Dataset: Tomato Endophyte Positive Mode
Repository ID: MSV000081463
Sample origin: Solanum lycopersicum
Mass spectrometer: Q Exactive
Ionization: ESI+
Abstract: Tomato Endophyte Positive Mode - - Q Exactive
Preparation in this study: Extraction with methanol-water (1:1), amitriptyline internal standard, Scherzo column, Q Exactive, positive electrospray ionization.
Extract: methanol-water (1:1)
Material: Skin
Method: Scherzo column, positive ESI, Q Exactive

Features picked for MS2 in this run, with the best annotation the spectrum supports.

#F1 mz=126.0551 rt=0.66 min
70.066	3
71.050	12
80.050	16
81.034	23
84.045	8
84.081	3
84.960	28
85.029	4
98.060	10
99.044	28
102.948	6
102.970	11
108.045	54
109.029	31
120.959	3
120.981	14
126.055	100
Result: Likely formula C6H7NO2 ([M+H]+, ion C6H8NO2+). Confidence 0.91.
Candidates for C6H7NO2 [M+H]+, with the chance of each: 4-aminobenzene-1,3-diol, Nc1ccc(O)cc1O, p=0.07 | 4-Aminocatechol, Nc1ccc(O)c(O)c1, p=0.07 | 3-aminobenzene-1,2-diol, Nc1cccc(O)c1O, p=0.07 | 2-aminobenzene-1,3-diol, Nc1c(O)cccc1O, p=0.05 | aminohydroquinone, Nc1cc(O)ccc1O, p=0.04 | something else, p=0.70
Peak formulas, by exact mass: 70.066 = C4H8N+ (loss of C2O2) | 71.050 = C4H7O+ (loss of C2HNO) | 80.050 = C5H6N+ (loss of CH2O2) | 81.034 = C5H5O+ (loss of CH3NO) | 84.045 = C4H6NO+ (loss of C2H2O) | 85.029 = C4H5O2+ (loss of C2H3N) | 98.060 = C5H8NO+ (loss of CO) | 99.044 = C5H7O2+ (loss of HCN) | 108.045 = C6H6NO+ (loss of H2O) | 109.029 = C6H5O2+ (loss of NH3) | 126.055 = C6H8NO2+ precursor

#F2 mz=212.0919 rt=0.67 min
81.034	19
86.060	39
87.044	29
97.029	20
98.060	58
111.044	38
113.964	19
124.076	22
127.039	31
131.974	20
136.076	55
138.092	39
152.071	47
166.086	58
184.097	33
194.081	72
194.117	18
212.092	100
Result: Composition C10H14NO4+; not identified further. Confidence 0.99.
Peak formulas, by exact mass: 81.034 = C5H5O+ | 86.060 = C4H8NO+ | 87.044 = C4H7O2+ | 97.029 = C5H5O2+ | 98.060 = C5H8NO+ | 111.044 = C6H7O2+ | 124.076 = C7H10NO+ (loss of C3H4O3) | 127.039 = C6H7O3+ (loss of C4H7NO) | 136.076 = C8H10NO+ (loss of C2H4O3) | 138.092 = C8H12NO+ (loss of C2H2O3) | 152.071 = C8H10NO2+ (loss of C2H4O2) | 166.086 = C9H12NO2+ (loss of CH2O2) | 184.097 = C9H14NO3+ (loss of CO) | 194.081 = C10H12NO3+ (loss of H2O) | 212.092 = C10H14NO4+ precursor

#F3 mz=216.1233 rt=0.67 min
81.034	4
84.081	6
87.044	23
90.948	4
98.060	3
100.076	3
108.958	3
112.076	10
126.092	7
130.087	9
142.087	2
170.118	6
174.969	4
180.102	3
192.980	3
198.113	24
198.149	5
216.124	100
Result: Likely formula C10H17NO4 ([M+H]+, ion C10H18NO4+). Confidence 0.84.
Peak formulas, by exact mass: 81.034 = C5H5O+ | 84.081 = C5H10N+ | 87.044 = C4H7O2+ | 98.060 = C5H8NO+ | 100.076 = C5H10NO+ | 112.076 = C6H10NO+ | 126.092 = C7H12NO+ (loss of C3H6O3) | 130.087 = C6H12NO2+ (loss of C4H6O2) | 142.087 = C7H12NO2+ (loss of C3H6O2) | 170.118 = C9H16NO2+ (loss of CH2O2) | 180.102 = C10H14NO2+ (loss of 2 H2O) | 198.113 = C10H16NO3+ (loss of H2O) | 216.124 = C10H18NO4+ precursor

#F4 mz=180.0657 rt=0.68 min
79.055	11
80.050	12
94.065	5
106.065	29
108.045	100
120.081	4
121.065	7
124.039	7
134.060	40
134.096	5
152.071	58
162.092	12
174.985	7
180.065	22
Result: Composition C9H10NO3+; not identified further. Confidence 1.00.
Candidates, with the chance of each: alapyridaine, CC(C(=O)[O-])[n+]1cc(O)ccc1CO as [M+H-H2O]+, p=0.04 | 2-[2-formyl-5-(hydroxymethyl)pyrrol-1-yl]propanoic acid, CC(C(=O)O)n1c(C=O)ccc1CO as [M+H-H2O]+ (in silico), p=0.04 | CC1C(=O)OCc2ccc(C=O)n21 as [M+H]+, p=0.03 | something else, p=0.89
Peak formulas, by exact mass: 79.055 = C6H7+ | 80.050 = C5H6N+ | 94.065 = C6H8N+ (loss of C3H2O3) | 106.065 = C7H8N+ (loss of C2H2O3) | 108.045 = C6H6NO+ (loss of C3H4O2) | 121.065 = C8H9O+ (loss of CHNO2) | 124.039 = C6H6NO2+ (loss of C3H4O) | 134.060 = C8H8NO+ (loss of CH2O2) | 152.071 = C8H10NO2+ (loss of CO) | 180.065 = C9H10NO3+ precursor

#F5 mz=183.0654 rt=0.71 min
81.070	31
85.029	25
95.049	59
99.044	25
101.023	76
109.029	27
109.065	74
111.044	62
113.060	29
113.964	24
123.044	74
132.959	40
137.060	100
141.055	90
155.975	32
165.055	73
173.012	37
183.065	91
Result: Composition C9H11O4+; not identified further. Confidence 1.00.
Peak formulas, by exact mass: 81.070 = C6H9+ | 85.029 = C4H5O2+ (loss of C5H6O2) | 95.049 = C6H7O+ (loss of C3H4O3) | 99.044 = C5H7O2+ (loss of C4H4O2) | 101.023 = C4H5O3+ (loss of C5H6O) | 109.029 = C6H5O2+ (loss of C3H6O2) | 109.065 = C7H9O+ (loss of C2H2O3) | 111.044 = C6H7O2+ (loss of C3H4O2) | 113.060 = C6H9O2+ (loss of C3H2O2) | 123.044 = C7H7O2+ (loss of C2H4O2) | 137.060 = C8H9O2+ (loss of CH2O2) | 141.055 = C7H9O3+ (loss of C2H2O) | 165.055 = C9H9O3+ (loss of H2O) | 183.065 = C9H11O4+ precursor

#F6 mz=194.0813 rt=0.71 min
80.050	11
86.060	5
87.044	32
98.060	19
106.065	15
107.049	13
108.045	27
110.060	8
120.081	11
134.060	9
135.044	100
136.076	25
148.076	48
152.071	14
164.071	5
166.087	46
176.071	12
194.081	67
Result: Composition C10H12NO3+; not identified further. Confidence 0.99.
Peak formulas, by exact mass: 80.050 = C5H6N+ | 86.060 = C4H8NO+ | 87.044 = C4H7O2+ | 98.060 = C5H8NO+ (loss of C5H4O2) | 106.065 = C7H8N+ (loss of C3H4O3) | 107.049 = C7H7O+ (loss of C3H5NO2) | 108.045 = C6H6NO+ (loss of C4H6O2) | 110.060 = C6H8NO+ (loss of C4H4O2) | 120.081 = C8H10N+ (loss of C2H2O3) | 134.060 = C8H8NO+ (loss of C2H4O2) | 135.044 = C8H7O2+ (loss of C2H5NO) | 136.076 = C8H10NO+ (loss of C2H2O2) | 148.076 = C9H10NO+ (loss of CH2O2) | 152.071 = C8H10NO2+ (loss of C2H2O) | 164.071 = C9H10NO2+ (loss of CH2O) | 166.087 = C9H12NO2+ (loss of CO) | 176.071 = C10H10NO2+ (loss of H2O) | 194.081 = C10H12NO3+ precursor

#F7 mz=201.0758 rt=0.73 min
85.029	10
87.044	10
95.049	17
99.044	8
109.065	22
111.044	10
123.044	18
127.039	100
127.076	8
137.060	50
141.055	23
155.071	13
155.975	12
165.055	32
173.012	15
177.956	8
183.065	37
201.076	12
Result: Composition C9H13O5+; not identified further. Confidence 0.99.
Peak formulas, by exact mass: 85.029 = C4H5O2+ | 87.044 = C4H7O2+ | 95.049 = C6H7O+ | 99.044 = C5H7O2+ | 109.065 = C7H9O+ (loss of C2H4O4) | 111.044 = C6H7O2+ (loss of C3H6O3) | 123.044 = C7H7O2+ (loss of C2H6O3) | 127.039 = C6H7O3+ (loss of C3H6O2) | 127.076 = C7H11O2+ (loss of C2H2O3) | 137.060 = C8H9O2+ (loss of CH2O2 + H2O) | 141.055 = C7H9O3+ (loss of C2H4O2) | 155.071 = C8H11O3+ (loss of CH2O2) | 165.055 = C9H9O3+ (loss of 2 H2O) | 183.065 = C9H11O4+ (loss of H2O) | 201.076 = C9H13O5+ precursor

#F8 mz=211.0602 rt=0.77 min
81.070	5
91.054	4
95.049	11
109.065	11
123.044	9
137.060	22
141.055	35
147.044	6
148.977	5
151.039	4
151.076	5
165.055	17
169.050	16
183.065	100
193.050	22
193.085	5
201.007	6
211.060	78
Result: Composition C10H11O5+; not identified further. Confidence 1.00.
Peak formulas, by exact mass: 81.070 = C6H9+ | 91.054 = C7H7+ | 95.049 = C6H7O+ | 109.065 = C7H9O+ | 123.044 = C7H7O2+ (loss of C3H4O3) | 137.060 = C8H9O2+ (loss of C2H2O3) | 141.055 = C7H9O3+ (loss of C3H2O2) | 147.044 = C9H7O2+ (loss of CH2O2 + H2O) | 151.039 = C8H7O3+ (loss of C2H4O2) | 165.055 = C9H9O3+ (loss of CH2O2) | 169.050 = C8H9O4+ (loss of C2H2O) | 183.065 = C9H11O4+ (loss of CO) | 193.050 = C10H9O4+ (loss of H2O) | 211.060 = C10H11O5+ precursor

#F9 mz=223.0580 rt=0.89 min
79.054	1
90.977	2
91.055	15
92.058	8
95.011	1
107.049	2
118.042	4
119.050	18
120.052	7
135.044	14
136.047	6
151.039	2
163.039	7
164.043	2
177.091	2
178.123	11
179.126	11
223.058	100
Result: Composition C9H12NaO5+; not identified further. Another ion of the same compound would help confirm this. Confidence 0.96.
Peak formulas, by exact mass: 79.054 = C6H7+ | 91.055 = C7H7+ | 95.011 = C3H4NaO2+ | 107.049 = C7H7O+ | 118.042 = C8H6O+• | 119.050 = C8H7O+ | 135.044 = C8H7O2+ (loss of CH5NaO3) | 151.039 = C8H7O3+ (loss of CH5NaO2) | 163.039 = C9H7O3+ (loss of H5NaO2) | 223.058 = C9H12NaO5+ precursor

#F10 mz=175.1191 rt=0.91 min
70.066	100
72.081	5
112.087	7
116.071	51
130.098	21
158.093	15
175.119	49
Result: Composition C6H15N4O2+; not identified further. Confidence 1.00.
Peak formulas, by exact mass: 70.066 = C4H8N+ | 72.081 = C4H10N+ | 112.087 = C5H10N3+ (loss of CH5NO2) | 116.071 = C5H10NO2+ (loss of CH5N3) | 130.098 = C5H12N3O+ (loss of CH3NO) | 158.093 = C6H12N3O2+ (loss of NH3) | 175.119 = C6H15N4O2+ precursor

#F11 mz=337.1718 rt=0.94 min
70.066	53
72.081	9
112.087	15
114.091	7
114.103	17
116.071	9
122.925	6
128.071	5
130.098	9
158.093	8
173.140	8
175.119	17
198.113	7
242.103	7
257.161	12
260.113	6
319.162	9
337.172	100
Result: Likely formula C12H24N4O7 ([M+H]+, ion C12H25N4O7+). Confidence 0.99.
Candidates for C12H24N4O7 [M+H]+, with the chance of each: N2-Fructopyranosylarginine, N=C(N)NCCCC(NCC1(O)OCC(O)C(O)C1O)C(=O)O, p=0.22 | NC(N)=NCCCC(NCC(=O)C(O)C(O)C(O)CO)C(=O)O, p=0.09 | NC(N)=NCCCC(NC1C(O)OC(CO)C(O)C1O)C(=O)O, p=0.05 | something else, p=0.64
Peak formulas, by exact mass: 70.066 = C4H8N+ | 72.081 = C4H10N+ | 112.087 = C5H10N3+ | 114.091 = C6H12NO+ | 114.103 = C5H12N3+ | 116.071 = C5H10NO2+ | 128.071 = C6H10NO2+ | 130.098 = C5H12N3O+ | 158.093 = C6H12N3O2+ | 173.140 = C7H17N4O+ | 175.119 = C6H15N4O2+ | 198.113 = C10H16NO3+ | 242.103 = C11H16NO5+ (loss of CH9N3O2) | 257.161 = C11H21N4O3+ (loss of CH4O4) | 260.113 = C11H18NO6+ (loss of CH7N3O) | 319.162 = C12H23N4O6+ (loss of H2O) | 337.172 = C12H25N4O7+ precursor

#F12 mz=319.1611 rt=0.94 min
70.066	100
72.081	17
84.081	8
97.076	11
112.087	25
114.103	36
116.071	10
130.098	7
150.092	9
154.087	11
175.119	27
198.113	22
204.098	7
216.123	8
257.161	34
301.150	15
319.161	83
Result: Likely formula C12H22N4O6 ([M+H]+, ion C12H23N4O6+). Confidence 0.94.
Candidates for C12H22N4O6 [M+H]+, with the chance of each: N=C(N)NCCCC(NC(CCCC(=O)O)C(=O)O)C(=O)O, p=0.26 | Imidazolone A, NC(CCCN=C1NC(=O)C(CC(O)C(O)CO)N1)C(=O)O, p=0.05 | something else, p=0.69
Peak formulas, by exact mass: 70.066 = C4H8N+ | 72.081 = C4H10N+ | 84.081 = C5H10N+ | 97.076 = C5H9N2+ | 112.087 = C5H10N3+ | 114.103 = C5H12N3+ | 116.071 = C5H10NO2+ | 130.098 = C5H12N3O+ | 150.092 = C9H12NO+ | 154.087 = C8H12NO2+ | 175.119 = C6H15N4O2+ | 198.113 = C10H16NO3+ | 204.098 = C7H14N3O4+ | 216.123 = C10H18NO4+ | 257.161 = C11H21N4O3+ (loss of CH2O3) | 301.150 = C12H21N4O5+ (loss of H2O) | 319.161 = C12H23N4O6+ precursor
